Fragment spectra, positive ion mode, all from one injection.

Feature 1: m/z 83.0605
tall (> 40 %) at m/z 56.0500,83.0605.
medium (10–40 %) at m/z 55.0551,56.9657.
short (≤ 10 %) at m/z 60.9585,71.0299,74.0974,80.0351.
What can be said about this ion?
Likely formula C4H6N2 ([M+H]+, ion C4H7N2+). Eluted at 5.1 min.
Chance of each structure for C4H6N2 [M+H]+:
  Fomepizole, Cc1cn[nH]c1 0.34
  4-methylimidazole, Cc1cnc[nH]1 0.06
  other 0.60
Assigned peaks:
  83.0605 C4H7N2+ (precursor)
  56.0500 C3H6N+ (HCN lost)

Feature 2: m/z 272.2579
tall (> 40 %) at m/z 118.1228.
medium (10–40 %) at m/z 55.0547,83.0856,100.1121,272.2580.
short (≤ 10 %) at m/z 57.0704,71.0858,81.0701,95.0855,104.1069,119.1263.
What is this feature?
Likely formula C16H33NO2 ([M+H]+, ion C16H34NO2+). Eluted at 5.1 min.
Chance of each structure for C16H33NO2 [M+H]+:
  N-(6-hydroxyhexyl)decanamide, CCCCCCCCCC(=O)NCCCCCCO 0.15
  CCCCCCCCCC(=O)NC(CO)CCCC (in silico) 0.07
  other 0.78
Assigned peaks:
  272.2580 C16H34NO2+ (precursor)
  118.1228 C6H16NO+
  100.1121 C6H14N+
  95.0855 C7H11+
  83.0856 C6H11+
  71.0858 C5H11+
  55.0547 C4H7+

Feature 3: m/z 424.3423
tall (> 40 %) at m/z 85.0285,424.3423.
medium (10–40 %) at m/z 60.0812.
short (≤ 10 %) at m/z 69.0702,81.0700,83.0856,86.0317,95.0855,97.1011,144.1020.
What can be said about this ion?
Ion formula C25H46NO4+; adduct and structure open. Likely class: Fatty Acyls. Eluted at 5.2 min.
Assigned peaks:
  424.3423 C25H46NO4+ (precursor)
  85.0285 C4H5O2+
  83.0856 C6H11+
  69.0702 C5H9+
  60.0812 C3H10N+

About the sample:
Sample origin: Mus musculus
Acquired on: Q Exactive
Study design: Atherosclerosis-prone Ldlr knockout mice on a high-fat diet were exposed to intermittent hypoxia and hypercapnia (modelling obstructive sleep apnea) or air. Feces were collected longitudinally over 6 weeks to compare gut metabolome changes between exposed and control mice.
Material: feces
Time: age 10.5 weeks
Method: RPLC positive mode Q Exactive
Health: healthy
Medium: high-fat diet
Treatment: air (control)
Genotype: Ldlr knockout
Study: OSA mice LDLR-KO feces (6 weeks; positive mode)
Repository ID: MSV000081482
